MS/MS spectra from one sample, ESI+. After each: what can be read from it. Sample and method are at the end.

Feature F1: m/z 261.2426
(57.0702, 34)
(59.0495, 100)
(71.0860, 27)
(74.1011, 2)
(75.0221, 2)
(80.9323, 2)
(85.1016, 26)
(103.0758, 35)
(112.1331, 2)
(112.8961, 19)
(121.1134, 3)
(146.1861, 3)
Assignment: Ion C15H33O3+, likely [M+H]+ of C15H32O3; structure open. Class: Organooxygen compounds. It comes off at 16.9 min. CE 35.
Ranked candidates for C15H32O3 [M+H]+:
- 1-[2-(2-methoxyethoxy)ethoxy]decane, CCCCCCCCCCOCCOCCOC, p=45%
- something else, p=55%
Fragment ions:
- m/z 57.0702 C4H9+
- m/z 59.0495 C3H7O+
- m/z 71.0860 C5H11+ (C10H22O3 lost)
- m/z 85.1016 C6H13+ (C9H20O3 lost)
- m/z 103.0758 C5H11O2+ (C10H22O lost)

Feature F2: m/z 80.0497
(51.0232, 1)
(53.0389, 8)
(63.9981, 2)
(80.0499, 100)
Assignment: The ion is C5H6N+. It comes off at 16.9 min. CE 35.
Fragment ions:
- m/z 51.0232 C4H3+ (CH3N lost)
- m/z 53.0389 C4H5+ (HCN lost)
- m/z 80.0499 precursor

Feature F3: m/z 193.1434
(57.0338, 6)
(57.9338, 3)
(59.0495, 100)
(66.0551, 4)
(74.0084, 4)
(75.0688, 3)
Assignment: The ion is C9H21O4+. It comes off at 17.0 min. CE 35.
Ranked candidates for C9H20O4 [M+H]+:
- 2-[2-(2-hydroxypropoxy)propoxy]propan-1-ol, CC(O)COC(C)COC(C)CO, p=26%
- CC(CO)OCCCOCCCO (in silico), p=4%
- CCOCCC(OCC)OCCO (in silico), p=3%
- something else, p=67%
Fragment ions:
- m/z 57.0338 C3H5O+ (C6H16O3 lost)
- m/z 59.0495 C3H7O+ (C6H14O3 lost)

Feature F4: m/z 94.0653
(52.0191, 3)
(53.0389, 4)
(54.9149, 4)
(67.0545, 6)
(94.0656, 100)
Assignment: The ion is C6H8N+. It comes off at 17.0 min. CE 35.
Fragment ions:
- m/z 52.0191 C3H2N+ (C3H6 lost)
- m/z 53.0389 C4H5+ (C2H3N lost)
- m/z 67.0545 C5H7+ (HCN lost)
- m/z 94.0656 precursor

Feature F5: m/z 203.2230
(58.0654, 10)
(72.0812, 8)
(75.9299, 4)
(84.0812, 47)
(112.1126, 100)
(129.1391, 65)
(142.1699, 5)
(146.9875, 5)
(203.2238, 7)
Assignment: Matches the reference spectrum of Spermine. Formula C10H26N4, ion [M+H]+, structure NCCCNCCCCNCCCN. (Organonitrogen compounds). It comes off at 17.0 min. CE 35.
Fragment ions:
- m/z 58.0654 C3H8N+ (C7H19N3 lost)
- m/z 72.0812 C4H10N+ (C6H17N3 lost)
- m/z 84.0812 C5H10N+ (C5H17N3 lost)
- m/z 129.1391 C7H17N2+ (piece *CCCCNCCCN)
- m/z 203.2238 precursor

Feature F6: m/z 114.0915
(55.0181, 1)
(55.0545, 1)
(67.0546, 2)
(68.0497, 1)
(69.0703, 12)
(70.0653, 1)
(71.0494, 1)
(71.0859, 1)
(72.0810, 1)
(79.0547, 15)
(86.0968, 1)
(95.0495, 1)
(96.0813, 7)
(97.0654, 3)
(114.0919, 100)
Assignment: The ion is C6H12NO+. It comes off at 17.0 min. CE 35.
Fragment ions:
- m/z 55.0545 C4H7+ (C2H5NO lost)
- m/z 67.0546 C5H7+ (CH5NO lost)
- m/z 68.0497 C4H6N+ (C2H6O lost)
- m/z 69.0703 C5H9+ (CH3NO lost)
- m/z 70.0653 C4H8N+ (C2H4O lost)
- m/z 71.0494 C4H7O+ (C2H5N lost)
- m/z 71.0859 C5H11+ (HNCO lost)
- m/z 72.0810 C4H10N+ (C2H2O lost)
- m/z 79.0547 C6H7+ (H2O + NH3 lost)
- m/z 86.0968 C5H12N+ (CO lost)
- m/z 96.0813 C6H10N+ (H2O lost)
- m/z 97.0654 C6H9O+ (NH3 lost)
- m/z 114.0919 precursor

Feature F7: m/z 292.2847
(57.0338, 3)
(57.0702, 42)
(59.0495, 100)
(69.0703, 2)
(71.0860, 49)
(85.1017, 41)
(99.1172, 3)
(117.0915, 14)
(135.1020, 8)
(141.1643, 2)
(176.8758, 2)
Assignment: Ion C16H38NO3+, likely [M+NH4]+ of C16H34O3; structure open. It comes off at 17.0 min. CE 35.
Fragment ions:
- m/z 57.0702 C4H9+
- m/z 59.0495 C3H7O+
- m/z 71.0860 C5H11+
- m/z 85.1017 C6H13+
- m/z 117.0915 C6H13O2+ (C10H25NO lost)
- m/z 135.1020 C6H15O3+ (C10H23N lost)

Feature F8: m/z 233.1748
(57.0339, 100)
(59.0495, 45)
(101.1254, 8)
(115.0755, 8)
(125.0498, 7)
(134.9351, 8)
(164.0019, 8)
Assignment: The ion is C12H25O4+. It comes off at 17.0 min. CE 35.
Ranked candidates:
- C=CCOCC(C)OCC(C)OCC(C)O as [M+H]+, p=5%
- Tetrapropylene glycol, CC(O)COC(C)COC(C)COC(C)CO as [M+H-H2O]+, p=5%
- something else, p=90%
Fragment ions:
- m/z 57.0339 C3H5O+ (C9H20O3 lost)
- m/z 59.0495 C3H7O+ (C9H18O3 lost)
- m/z 115.0755 C6H11O2+ (C6H14O2 lost)

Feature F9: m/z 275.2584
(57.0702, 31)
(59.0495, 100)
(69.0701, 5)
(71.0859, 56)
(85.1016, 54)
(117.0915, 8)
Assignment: Ion C16H35O3+, likely [M+H]+ of C16H34O3; structure open. It comes off at 17.0 min. CE 35.
Ranked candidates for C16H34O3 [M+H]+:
- 1-(1-decoxypropan-2-yloxy)propan-2-ol, CCCCCCCCCCOCC(C)OCC(C)O, p=11%
- CC(C)CCCC(C)CCOCC(C)OCC(C)O (in silico), p=8%
- something else, p=81%
Fragment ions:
- m/z 57.0702 C4H9+
- m/z 59.0495 C3H7O+
- m/z 69.0701 C5H9+
- m/z 71.0859 C5H11+
- m/z 85.1016 C6H13+ (C10H22O3 lost)
- m/z 117.0915 C6H13O2+ (C10H22O lost)

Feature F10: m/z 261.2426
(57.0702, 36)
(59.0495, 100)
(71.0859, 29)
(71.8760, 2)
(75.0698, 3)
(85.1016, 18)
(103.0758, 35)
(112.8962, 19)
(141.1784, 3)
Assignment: Ion C15H33O3+, likely [M+H]+ of C15H32O3; structure open. Class: Organooxygen compounds. It comes off at 17.0 min. CE 35.
Ranked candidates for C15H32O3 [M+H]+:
- 1-[2-(2-methoxyethoxy)ethoxy]decane, CCCCCCCCCCOCCOCCOC, p=45%
- something else, p=55%
Fragment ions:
- m/z 57.0702 C4H9+
- m/z 59.0495 C3H7O+
- m/z 71.0859 C5H11+ (C10H22O3 lost)
- m/z 85.1016 C6H13+ (C9H20O3 lost)
- m/z 103.0758 C5H11O2+ (C10H22O lost)

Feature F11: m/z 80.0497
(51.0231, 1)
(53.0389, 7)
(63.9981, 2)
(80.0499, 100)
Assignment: The ion is C5H6N+. Possibly formed in the source. It comes off at 17.0 min. CE 35.
Fragment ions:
- m/z 51.0231 C4H3+ (CH3N lost)
- m/z 53.0389 C4H5+ (HCN lost)
- m/z 80.0499 precursor

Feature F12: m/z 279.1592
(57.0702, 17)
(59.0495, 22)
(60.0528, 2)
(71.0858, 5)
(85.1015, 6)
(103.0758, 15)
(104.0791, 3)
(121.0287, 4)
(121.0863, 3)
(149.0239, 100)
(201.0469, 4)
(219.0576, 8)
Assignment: C16H23O4+ fits the precursor and fragments; [M+H]+ of C16H22O4. Structure not assigned. It comes off at 17.0 min. CE 35.
Fragment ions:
- m/z 57.0702 C4H9+
- m/z 59.0495 C3H7O+
- m/z 71.0858 C5H11+
- m/z 85.1015 C6H13+ (C10H10O4 lost)
- m/z 103.0758 C5H11O2+ (C11H12O2 lost)
- m/z 149.0239 C8H5O3+ (C8H18O lost)

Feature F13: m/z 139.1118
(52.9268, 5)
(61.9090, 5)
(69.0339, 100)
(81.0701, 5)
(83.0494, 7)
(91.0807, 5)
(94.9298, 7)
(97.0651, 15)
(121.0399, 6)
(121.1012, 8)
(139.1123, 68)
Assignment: Level 3: C9H14O | [M+H]+ | Isophorone or isomer | C1(=O)C=C(C)CC(C)(C)C1. Belongs to Organooxygen compounds. It comes off at 17.0 min. CE 35.
Fragment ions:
- m/z 69.0339 C4H5O+ (C5H10 lost)
- m/z 81.0701 C6H9+ (C3H6O lost)
- m/z 83.0494 C5H7O+ (C4H8 lost)
- m/z 97.0651 C6H9O+ (C3H6 lost)
- m/z 121.1012 C9H13+ (H2O lost)
- m/z 139.1123 precursor

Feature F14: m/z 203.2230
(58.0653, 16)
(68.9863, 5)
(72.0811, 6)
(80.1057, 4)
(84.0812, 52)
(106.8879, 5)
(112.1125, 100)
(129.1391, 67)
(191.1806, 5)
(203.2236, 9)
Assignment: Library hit: Spermine; C10H26N4; [M+H]+; NCCCNCCCCNCCCN. Stereochemistry is not determined. Class: Organic nitrogen compounds > Organonitrogen compounds. It comes off at 17.1 min. CE 35.
Fragment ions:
- m/z 58.0653 C3H8N+ (C7H19N3 lost)
- m/z 72.0811 C4H10N+ (C6H17N3 lost)
- m/z 84.0812 C5H10N+ (C5H17N3 lost)
- m/z 129.1391 C7H17N2+ (piece *CCCCNCCCN)
- m/z 203.2236 precursor

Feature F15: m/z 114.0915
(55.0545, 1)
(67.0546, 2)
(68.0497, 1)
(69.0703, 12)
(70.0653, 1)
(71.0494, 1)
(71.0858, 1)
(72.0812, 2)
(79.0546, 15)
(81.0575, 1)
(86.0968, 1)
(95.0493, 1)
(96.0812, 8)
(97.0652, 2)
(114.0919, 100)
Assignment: The ion is C6H12NO+. It comes off at 17.1 min. CE 35.
Fragment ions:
- m/z 55.0545 C4H7+ (C2H5NO lost)
- m/z 67.0546 C5H7+ (CH5NO lost)
- m/z 68.0497 C4H6N+ (C2H6O lost)
- m/z 69.0703 C5H9+ (CH3NO lost)
- m/z 70.0653 C4H8N+ (C2H4O lost)
- m/z 71.0494 C4H7O+ (C2H5N lost)
- m/z 71.0858 C5H11+ (HNCO lost)
- m/z 72.0812 C4H10N+ (C2H2O lost)
- m/z 79.0546 C6H7+ (H2O + NH3 lost)
- m/z 86.0968 C5H12N+ (CO lost)
- m/z 96.0812 C6H10N+ (H2O lost)
- m/z 97.0652 C6H9O+ (NH3 lost)
- m/z 114.0919 precursor

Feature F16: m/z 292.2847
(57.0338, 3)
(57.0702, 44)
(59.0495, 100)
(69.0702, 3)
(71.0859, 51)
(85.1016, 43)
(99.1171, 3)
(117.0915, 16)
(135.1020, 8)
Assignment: Ion C16H38NO3+, likely [M+NH4]+ of C16H34O3; structure open. It comes off at 17.1 min. CE 35.
Fragment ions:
- m/z 57.0702 C4H9+
- m/z 59.0495 C3H7O+
- m/z 71.0859 C5H11+
- m/z 85.1016 C6H13+
- m/z 117.0915 C6H13O2+ (C10H25NO lost)
- m/z 135.1020 C6H15O3+ (C10H23N lost)

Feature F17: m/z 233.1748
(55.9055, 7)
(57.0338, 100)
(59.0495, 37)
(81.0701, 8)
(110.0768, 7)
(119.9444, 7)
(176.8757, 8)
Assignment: The ion is C12H25O4+. It comes off at 17.1 min. CE 35.
Ranked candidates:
- C=CCOCC(C)OCC(C)OCC(C)O as [M+H]+, p=5%
- Tetrapropylene glycol, CC(O)COC(C)COC(C)COC(C)CO as [M+H-H2O]+, p=5%
- something else, p=90%
Fragment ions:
- m/z 57.0338 C3H5O+ (C9H20O3 lost)
- m/z 59.0495 C3H7O+ (C9H18O3 lost)
- m/z 81.0701 C6H9+ (C6H16O4 lost)

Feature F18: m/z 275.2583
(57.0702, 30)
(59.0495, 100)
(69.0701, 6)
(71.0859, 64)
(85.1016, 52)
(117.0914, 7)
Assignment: Ion C16H35O3+, likely [M+H]+ of C16H34O3; structure open. It comes off at 17.1 min. CE 35.
Ranked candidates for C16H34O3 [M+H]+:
- 1-(1-decoxypropan-2-yloxy)propan-2-ol, CCCCCCCCCCOCC(C)OCC(C)O, p=11%
- CC(C)CCCC(C)CCOCC(C)OCC(C)O (in silico), p=8%
- something else, p=81%
Fragment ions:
- m/z 57.0702 C4H9+
- m/z 59.0495 C3H7O+
- m/z 69.0701 C5H9+
- m/z 71.0859 C5H11+
- m/z 85.1016 C6H13+ (C10H22O3 lost)
- m/z 117.0914 C6H13O2+ (C10H22O lost)

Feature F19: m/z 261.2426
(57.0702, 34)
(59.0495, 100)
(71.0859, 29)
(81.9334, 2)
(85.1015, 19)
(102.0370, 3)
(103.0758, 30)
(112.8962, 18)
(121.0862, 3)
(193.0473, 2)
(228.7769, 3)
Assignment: Ion C15H33O3+, likely [M+H]+ of C15H32O3; structure open. Class: Organooxygen compounds. It comes off at 17.1 min. CE 35.
Ranked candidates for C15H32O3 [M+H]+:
- 1-[2-(2-methoxyethoxy)ethoxy]decane, CCCCCCCCCCOCCOCCOC, p=45%
- something else, p=55%
Fragment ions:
- m/z 57.0702 C4H9+
- m/z 59.0495 C3H7O+
- m/z 71.0859 C5H11+ (C10H22O3 lost)
- m/z 85.1015 C6H13+ (C9H20O3 lost)
- m/z 103.0758 C5H11O2+ (C10H22O lost)

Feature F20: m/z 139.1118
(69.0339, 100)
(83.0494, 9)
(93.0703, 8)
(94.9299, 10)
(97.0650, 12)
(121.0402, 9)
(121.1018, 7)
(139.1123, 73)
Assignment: [M+H]+ of Isophorone (C9H14O); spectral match. CC1=CC(=O)CC(C)(C)C1. Compound class: Organic oxygen compounds > Organooxygen compounds. It comes off at 17.1 min. CE 35.
Fragment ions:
- m/z 69.0339 C4H5O+ (C5H10 lost)
- m/z 83.0494 C5H7O+ (C4H8 lost)
- m/z 93.0703 C7H9+ (C2H6O lost)
- m/z 97.0650 C6H9O+ (C3H6 lost)
- m/z 121.1018 C9H13+ (H2O lost)
- m/z 139.1123 precursor

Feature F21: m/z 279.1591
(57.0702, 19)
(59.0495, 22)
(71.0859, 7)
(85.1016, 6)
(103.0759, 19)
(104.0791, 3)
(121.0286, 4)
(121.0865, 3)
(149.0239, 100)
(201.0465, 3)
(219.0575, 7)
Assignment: Ion C16H23O4+; neutral C16H22O4, RDBE 6; structure open. It comes off at 17.1 min. CE 35.
Fragment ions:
- m/z 57.0702 C4H9+
- m/z 59.0495 C3H7O+
- m/z 71.0859 C5H11+
- m/z 85.1016 C6H13+ (C10H10O4 lost)
- m/z 103.0759 C5H11O2+ (C11H12O2 lost)
- m/z 121.0286 C7H5O2+ (C9H18O2 lost)
- m/z 149.0239 C8H5O3+ (C8H18O lost)

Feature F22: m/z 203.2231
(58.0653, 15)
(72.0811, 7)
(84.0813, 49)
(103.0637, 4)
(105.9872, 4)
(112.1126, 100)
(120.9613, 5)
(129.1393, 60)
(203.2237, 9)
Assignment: Putatively Spermine (C10H26N4, [M+H]+): NCCCNCCCCNCCCN. Belongs to Organonitrogen compounds. It comes off at 17.2 min. CE 35.
Fragment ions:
- m/z 58.0653 C3H8N+ (C7H19N3 lost)
- m/z 72.0811 C4H10N+ (C6H17N3 lost)
- m/z 84.0813 C5H10N+ (C5H17N3 lost)
- m/z 129.1393 C7H17N2+ (piece *CCCCNCCCN)
- m/z 203.2237 precursor

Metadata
Organism: Vibrio cholerae
Mass spectrometer: Thermo Fusion Orbitrap
Sample metadata: method: hilic pos; material: bacterial cells; strain: N16961 background; genotype: wild type; sample source: Bacterial origin
Data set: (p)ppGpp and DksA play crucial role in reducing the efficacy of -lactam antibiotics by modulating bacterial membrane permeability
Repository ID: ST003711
